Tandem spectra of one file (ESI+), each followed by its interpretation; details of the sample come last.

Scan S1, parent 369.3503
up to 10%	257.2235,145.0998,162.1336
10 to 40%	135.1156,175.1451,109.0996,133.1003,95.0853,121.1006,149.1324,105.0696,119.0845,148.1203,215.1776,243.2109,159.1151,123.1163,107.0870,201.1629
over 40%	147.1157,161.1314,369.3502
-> Ion formula C27H45+; adduct and structure open. Class: Steroids and steroid derivatives. Eluted at 11.0 min.
Peak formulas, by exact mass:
m/z 95.0853 C7H11+
m/z 105.0696 C8H9+
m/z 109.0996 C8H13+
m/z 119.0845 C9H11+
m/z 121.1006 C9H13+
m/z 123.1163 C9H15+
m/z 133.1003 C10H13+
m/z 135.1156 C10H15+
m/z 145.0998 C11H13+
m/z 147.1157 C11H15+
m/z 149.1324 C11H17+
m/z 159.1151 C12H15+
m/z 161.1314 C12H17+
m/z 175.1451 C13H19+ (C14H26 lost)
m/z 201.1629 C15H21+ (C12H24 lost)
m/z 215.1776 C16H23+ (C11H22 lost)
m/z 243.2109 C18H27+ (C9H18 lost)
m/z 257.2235 C19H29+ (C8H16 lost)
m/z 369.3502 C27H45+ (precursor)

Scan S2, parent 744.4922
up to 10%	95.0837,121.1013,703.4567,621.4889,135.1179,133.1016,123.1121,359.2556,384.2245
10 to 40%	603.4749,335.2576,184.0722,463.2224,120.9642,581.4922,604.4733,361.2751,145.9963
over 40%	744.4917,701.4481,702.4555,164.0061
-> Ion formula C41H72NNaO7P+; adduct and structure open. Eluted at 10.8 min.
Peak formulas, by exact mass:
m/z 121.1013 C9H13+
m/z 145.9963 C2H6NNaO3P+
m/z 164.0061 C2H8NNaO4P+
m/z 463.2224 C25H36O6P+
m/z 604.4733 C35H68NNaO3P+ (C6H4O4 lost)
m/z 701.4481 C39H67NaO7P+ (C2H5N lost)
m/z 744.4917 C41H72NNaO7P+ (precursor)

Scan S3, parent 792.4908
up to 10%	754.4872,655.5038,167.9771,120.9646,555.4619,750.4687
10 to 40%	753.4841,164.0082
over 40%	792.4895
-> No annotation. Eluted at 12.8 min.

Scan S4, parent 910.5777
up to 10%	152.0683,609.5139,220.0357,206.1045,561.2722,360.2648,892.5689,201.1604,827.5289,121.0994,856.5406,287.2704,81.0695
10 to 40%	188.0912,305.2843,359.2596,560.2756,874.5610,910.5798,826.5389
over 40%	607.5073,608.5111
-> Unknown. Eluted at 10.4 min.

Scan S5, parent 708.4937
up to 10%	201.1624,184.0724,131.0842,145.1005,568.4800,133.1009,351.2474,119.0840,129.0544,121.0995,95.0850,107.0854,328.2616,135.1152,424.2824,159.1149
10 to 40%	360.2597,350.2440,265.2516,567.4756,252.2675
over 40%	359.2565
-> Ion formula C40H71NO7P+; adduct and structure open. Eluted at 10.3 min.
Peak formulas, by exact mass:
m/z 95.0850 C7H11+
m/z 107.0854 C8H11+
m/z 119.0840 C9H11+
m/z 121.0995 C9H13+
m/z 129.0544 C6H9O3+
m/z 131.0842 C10H11+
m/z 133.1009 C10H13+
m/z 135.1152 C10H15+
m/z 145.1005 C11H13+
m/z 159.1149 C12H15+
m/z 201.1624 C15H21+
m/z 252.2675 C17H34N+
m/z 265.2516 C18H33O+
m/z 328.2616 C22H34NO+
m/z 359.2565 C23H35O3+
m/z 424.2824 C20H43NO6P+
m/z 567.4756 C38H63O3+ (C2H8NO4P lost)
m/z 568.4800 C34H67NO3P+ (C6H4O4 lost)

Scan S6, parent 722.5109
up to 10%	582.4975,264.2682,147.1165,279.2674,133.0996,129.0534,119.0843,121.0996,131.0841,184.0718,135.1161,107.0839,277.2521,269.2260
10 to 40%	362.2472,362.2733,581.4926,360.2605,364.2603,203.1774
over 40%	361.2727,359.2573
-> Ion formula C41H73NO7P+; adduct and structure open. Eluted at 10.8 min.
Peak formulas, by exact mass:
m/z 107.0839 C8H11+
m/z 119.0843 C9H11+
m/z 121.0996 C9H13+
m/z 129.0534 C6H9O3+
m/z 131.0841 C10H11+
m/z 133.0996 C10H13+
m/z 135.1161 C10H15+
m/z 147.1165 C11H15+
m/z 184.0718 C5H15NO4P+
m/z 203.1774 C15H23+
m/z 264.2682 C18H34N+
m/z 269.2260 C20H29+
m/z 277.2521 C19H33O+
m/z 279.2674 C19H35O+
m/z 361.2727 C23H37O3+
m/z 581.4926 C39H65O3+ (C2H8NO4P lost)

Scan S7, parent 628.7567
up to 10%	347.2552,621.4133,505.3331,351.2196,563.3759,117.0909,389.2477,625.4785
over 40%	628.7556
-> No annotation. Eluted at 11.2 min.

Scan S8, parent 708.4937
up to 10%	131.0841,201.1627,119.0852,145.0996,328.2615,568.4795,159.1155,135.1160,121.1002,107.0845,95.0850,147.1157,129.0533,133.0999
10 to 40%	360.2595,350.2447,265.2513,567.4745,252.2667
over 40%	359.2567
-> Tentative composition C40H71NO7P+. Eluted at 10.3 min.
Peak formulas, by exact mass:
m/z 95.0850 C7H11+
m/z 107.0845 C8H11+
m/z 119.0852 C9H11+
m/z 121.1002 C9H13+
m/z 129.0533 C6H9O3+
m/z 131.0841 C10H11+
m/z 133.0999 C10H13+
m/z 135.1160 C10H15+
m/z 145.0996 C11H13+
m/z 147.1157 C11H15+
m/z 159.1155 C12H15+
m/z 201.1627 C15H21+
m/z 252.2667 C17H34N+
m/z 265.2513 C18H33O+
m/z 328.2615 C22H34NO+
m/z 359.2567 C23H35O3+
m/z 567.4745 C38H63O3+ (C2H8NO4P lost)

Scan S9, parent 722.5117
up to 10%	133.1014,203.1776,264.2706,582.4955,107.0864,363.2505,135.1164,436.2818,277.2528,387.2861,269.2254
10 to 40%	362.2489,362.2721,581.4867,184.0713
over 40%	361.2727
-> Ion formula C41H73NO7P+; adduct and structure open. Eluted at 10.7 min.
Peak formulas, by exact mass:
m/z 133.1014 C10H13+
m/z 135.1164 C10H15+
m/z 184.0713 C5H15NO4P+
m/z 203.1776 C15H23+
m/z 269.2254 C20H29+
m/z 387.2861 C25H39O3+
m/z 436.2818 C21H43NO6P+
m/z 581.4867 C39H65O3+ (C2H8NO4P lost)
m/z 582.4955 C35H69NO3P+ (C6H4O4 lost)

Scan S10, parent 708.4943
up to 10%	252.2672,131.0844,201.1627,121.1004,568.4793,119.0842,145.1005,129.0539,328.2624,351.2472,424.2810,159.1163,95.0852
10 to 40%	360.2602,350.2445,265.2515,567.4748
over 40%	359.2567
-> Tentative composition C40H71NO7P+. Eluted at 10.3 min.
Peak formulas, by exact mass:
m/z 95.0852 C7H11+
m/z 119.0842 C9H11+
m/z 121.1004 C9H13+
m/z 129.0539 C6H9O3+
m/z 131.0844 C10H11+
m/z 145.1005 C11H13+
m/z 159.1163 C12H15+
m/z 201.1627 C15H21+
m/z 252.2672 C17H34N+
m/z 265.2515 C18H33O+
m/z 328.2624 C22H34NO+
m/z 359.2567 C23H35O3+
m/z 424.2810 C20H43NO6P+
m/z 567.4748 C38H63O3+ (C2H8NO4P lost)
m/z 568.4793 C34H67NO3P+ (C6H4O4 lost)

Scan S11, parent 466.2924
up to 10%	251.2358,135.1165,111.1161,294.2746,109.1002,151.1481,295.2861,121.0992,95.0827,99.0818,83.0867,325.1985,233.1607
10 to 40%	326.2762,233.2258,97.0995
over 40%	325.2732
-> Lipid: LPE 17:1 (C22H44NO7P, [M+H]+). Eluted at 13.2 min.
Peak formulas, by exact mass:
m/z 97.0995 C7H13+
m/z 109.1002 C8H13+
m/z 111.1161 C8H15+
m/z 121.0992 C9H13+
m/z 135.1165 C10H15+
m/z 151.1481 C11H19+
m/z 233.2258 C17H29+
m/z 251.2358 C17H31O+
m/z 294.2746 C19H36NO+ (C3H9O6P lost)
m/z 325.2732 C20H37O3+ (C2H8NO4P lost)

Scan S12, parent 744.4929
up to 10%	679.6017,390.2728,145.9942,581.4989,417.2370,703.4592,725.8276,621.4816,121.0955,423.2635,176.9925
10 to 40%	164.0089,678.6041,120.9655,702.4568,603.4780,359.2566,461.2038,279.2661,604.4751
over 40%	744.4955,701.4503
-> Not annotated. Eluted at 12.8 min.

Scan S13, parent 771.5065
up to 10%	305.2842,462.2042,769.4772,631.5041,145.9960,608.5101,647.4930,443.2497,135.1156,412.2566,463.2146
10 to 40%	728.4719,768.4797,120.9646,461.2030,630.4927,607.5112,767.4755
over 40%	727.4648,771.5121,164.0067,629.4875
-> No confident match or formula. Eluted at 11.5 min.

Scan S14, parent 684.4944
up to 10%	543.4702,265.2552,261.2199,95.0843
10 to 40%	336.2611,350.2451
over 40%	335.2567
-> Ion C38H71NO7P+, likely [M+H]+ of C38H70NO7P; structure open. Eluted at 10.5 min.
Peak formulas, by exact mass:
m/z 95.0843 C7H11+
m/z 261.2199 C18H29O+
m/z 335.2567 C21H35O3+
m/z 543.4702 C36H63O3+ (C2H8NO4P lost)

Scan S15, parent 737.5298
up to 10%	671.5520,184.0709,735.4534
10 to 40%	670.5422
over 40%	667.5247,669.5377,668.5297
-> No annotation. Eluted at 12.5 min.

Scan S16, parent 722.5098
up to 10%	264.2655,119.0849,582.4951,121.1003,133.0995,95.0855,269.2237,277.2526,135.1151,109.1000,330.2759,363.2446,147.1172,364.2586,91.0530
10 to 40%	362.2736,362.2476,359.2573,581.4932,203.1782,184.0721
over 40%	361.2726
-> Ion formula C41H73NO7P+; adduct and structure open. Eluted at 10.8 min.
Peak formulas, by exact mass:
m/z 91.0530 C7H7+
m/z 95.0855 C7H11+
m/z 109.1000 C8H13+
m/z 119.0849 C9H11+
m/z 121.1003 C9H13+
m/z 133.0995 C10H13+
m/z 135.1151 C10H15+
m/z 184.0721 C5H15NO4P+
m/z 203.1782 C15H23+
m/z 264.2655 C18H34N+
m/z 269.2237 C20H29+
m/z 277.2526 C19H33O+
m/z 330.2759 C22H36NO+
m/z 361.2726 C23H37O3+
m/z 582.4951 C35H69NO3P+ (C6H4O4 lost)

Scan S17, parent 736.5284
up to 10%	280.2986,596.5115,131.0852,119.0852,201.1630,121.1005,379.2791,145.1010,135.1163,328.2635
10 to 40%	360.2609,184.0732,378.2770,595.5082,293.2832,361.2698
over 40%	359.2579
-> Ion formula C42H75NO7P+; adduct and structure open. Class: Glycerophospholipids. Eluted at 13.2 min.
Peak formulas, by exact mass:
m/z 119.0852 C9H11+
m/z 121.1005 C9H13+
m/z 131.0852 C10H11+
m/z 135.1163 C10H15+
m/z 145.1010 C11H13+
m/z 201.1630 C15H21+
m/z 280.2986 C19H38N+
m/z 293.2832 C20H37O+
m/z 328.2635 C22H34NO+
m/z 361.2698 C23H37O3+
m/z 595.5082 C40H67O3+ (C2H8NO4P lost)

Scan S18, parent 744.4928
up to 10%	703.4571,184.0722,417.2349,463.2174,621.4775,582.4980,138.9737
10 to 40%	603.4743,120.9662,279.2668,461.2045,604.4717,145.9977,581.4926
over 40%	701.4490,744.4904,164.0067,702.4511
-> Ion formula C41H72NNaO7P+; adduct and structure open. Eluted at 10.9 min.
Peak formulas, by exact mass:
m/z 120.9662 C2H2O4P+
m/z 164.0067 C2H8NNaO4P+
m/z 279.2668 C19H35O+
m/z 461.2045 C23H35NaO6P+
m/z 701.4490 C39H67NaO7P+ (C2H5N lost)
m/z 744.4904 C41H72NNaO7P+ (precursor)

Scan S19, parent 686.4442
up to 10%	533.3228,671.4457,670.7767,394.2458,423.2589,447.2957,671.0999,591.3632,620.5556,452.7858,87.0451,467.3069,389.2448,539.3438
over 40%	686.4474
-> Unknown. Eluted at 11.9 min.

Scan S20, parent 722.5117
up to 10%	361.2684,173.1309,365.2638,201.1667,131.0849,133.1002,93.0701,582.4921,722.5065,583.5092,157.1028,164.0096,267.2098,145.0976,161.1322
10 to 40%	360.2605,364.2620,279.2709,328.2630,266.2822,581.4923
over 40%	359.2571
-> Ion C41H73NO7P+, likely [M+H]+ of C41H72NO7P; structure open. Eluted at 13.0 min.
Peak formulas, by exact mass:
m/z 93.0701 C7H9+
m/z 131.0849 C10H11+
m/z 133.1002 C10H13+
m/z 161.1322 C12H17+
m/z 164.0096 C4H7NO4P+
m/z 173.1309 C13H17+
m/z 266.2822 C18H36N+
m/z 267.2098 C20H27+
m/z 328.2630 C22H34NO+
m/z 361.2684 C23H37O3+
m/z 364.2620 C25H34NO+
m/z 581.4923 C39H65O3+ (C2H8NO4P lost)
m/z 582.4921 C35H69NO3P+ (C6H4O4 lost)
m/z 722.5065 C41H73NO7P+ (precursor)

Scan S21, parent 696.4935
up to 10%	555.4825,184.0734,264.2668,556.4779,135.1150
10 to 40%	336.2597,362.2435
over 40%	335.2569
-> Ion formula C39H71NO7P+; adduct and structure open. Class: Glycerophospholipids. Eluted at 10.3 min.
Peak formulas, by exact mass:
m/z 135.1150 C10H15+
m/z 264.2668 C18H34N+
m/z 335.2569 C21H35O3+
m/z 555.4825 C34H68O3P+ (C5H3NO4 lost)
m/z 556.4779 C33H67NO3P+ (C6H4O4 lost)

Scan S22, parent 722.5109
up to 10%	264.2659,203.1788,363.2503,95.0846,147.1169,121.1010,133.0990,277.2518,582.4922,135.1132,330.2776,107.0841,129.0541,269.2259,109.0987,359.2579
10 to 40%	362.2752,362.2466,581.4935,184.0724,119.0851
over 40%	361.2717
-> Ion formula C41H73NO7P+; adduct and structure open. Eluted at 10.7 min.
Peak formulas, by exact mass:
m/z 95.0846 C7H11+
m/z 107.0841 C8H11+
m/z 109.0987 C8H13+
m/z 119.0851 C9H11+
m/z 121.1010 C9H13+
m/z 129.0541 C6H9O3+
m/z 133.0990 C10H13+
m/z 147.1169 C11H15+
m/z 203.1788 C15H23+
m/z 264.2659 C18H34N+
m/z 269.2259 C20H29+
m/z 277.2518 C19H33O+
m/z 330.2776 C22H36NO+
m/z 361.2717 C23H37O3+
m/z 362.2466 C25H32NO+
m/z 582.4922 C35H69NO3P+ (C6H4O4 lost)

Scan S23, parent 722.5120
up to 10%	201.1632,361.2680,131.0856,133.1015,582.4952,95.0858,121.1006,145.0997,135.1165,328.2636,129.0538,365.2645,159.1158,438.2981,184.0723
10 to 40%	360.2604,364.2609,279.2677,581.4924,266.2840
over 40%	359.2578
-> Ion C41H73NO7P+, likely [M+H]+ of C41H72NO7P; structure open. Eluted at 13.1 min.
Peak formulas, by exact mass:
m/z 95.0858 C7H11+
m/z 121.1006 C9H13+
m/z 129.0538 C6H9O3+
m/z 131.0856 C10H11+
m/z 133.1015 C10H13+
m/z 135.1165 C10H15+
m/z 145.0997 C11H13+
m/z 159.1158 C12H15+
m/z 201.1632 C15H21+
m/z 266.2840 C18H36N+
m/z 279.2677 C19H35O+
m/z 328.2636 C22H34NO+
m/z 361.2680 C23H37O3+
m/z 438.2981 C21H45NO6P+
m/z 581.4924 C39H65O3+ (C2H8NO4P lost)

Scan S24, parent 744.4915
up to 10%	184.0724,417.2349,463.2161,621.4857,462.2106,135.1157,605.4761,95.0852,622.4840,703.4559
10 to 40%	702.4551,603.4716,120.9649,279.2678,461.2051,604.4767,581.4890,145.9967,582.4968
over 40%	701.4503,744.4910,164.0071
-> Ion formula C41H72NNaO7P+; adduct and structure open. Eluted at 10.9 min.
Peak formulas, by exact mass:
m/z 95.0852 C7H11+
m/z 135.1157 C10H15+
m/z 145.9967 C2H6NNaO3P+
m/z 164.0071 C2H8NNaO4P+
m/z 279.2678 C19H35O+
m/z 461.2051 C23H35NaO6P+
m/z 701.4503 C39H67NaO7P+ (C2H5N lost)
m/z 744.4910 C41H72NNaO7P+ (precursor)

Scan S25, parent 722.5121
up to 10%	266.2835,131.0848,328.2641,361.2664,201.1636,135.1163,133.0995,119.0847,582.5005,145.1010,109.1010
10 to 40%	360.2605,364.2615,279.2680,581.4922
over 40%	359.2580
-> Ion C41H73NO7P+, likely [M+H]+ of C41H72NO7P; structure open. Eluted at 13.1 min.
Peak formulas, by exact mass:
m/z 109.1010 C8H13+
m/z 119.0847 C9H11+
m/z 131.0848 C10H11+
m/z 133.0995 C10H13+
m/z 135.1163 C10H15+
m/z 145.1010 C11H13+
m/z 201.1636 C15H21+
m/z 266.2835 C18H36N+
m/z 279.2680 C19H35O+
m/z 364.2615 C25H34NO+
m/z 581.4922 C39H65O3+ (C2H8NO4P lost)

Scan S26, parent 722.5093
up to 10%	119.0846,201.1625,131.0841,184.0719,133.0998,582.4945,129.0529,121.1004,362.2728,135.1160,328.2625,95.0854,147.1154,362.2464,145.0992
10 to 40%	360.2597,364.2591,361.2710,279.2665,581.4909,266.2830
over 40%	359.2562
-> Ion formula C41H73NO7P+; adduct and structure open. Eluted at 11.0 min.
Peak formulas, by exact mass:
m/z 95.0854 C7H11+
m/z 119.0846 C9H11+
m/z 121.1004 C9H13+
m/z 129.0529 C6H9O3+
m/z 131.0841 C10H11+
m/z 133.0998 C10H13+
m/z 135.1160 C10H15+
m/z 145.0992 C11H13+
m/z 147.1154 C11H15+
m/z 184.0719 C5H15NO4P+
m/z 201.1625 C15H21+
m/z 266.2830 C18H36N+
m/z 279.2665 C19H35O+
m/z 328.2625 C22H34NO+
m/z 359.2562 C23H35O3+
m/z 361.2710 C23H37O3+
m/z 362.2464 C25H32NO+
m/z 581.4909 C39H65O3+ (C2H8NO4P lost)

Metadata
Source given for the study: food metagenome
Instrument: maXis
Extract: ethanol-water
Material: food
Method: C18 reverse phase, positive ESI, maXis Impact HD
Study: GFOP - Food - Plate1-26;28
MassIVE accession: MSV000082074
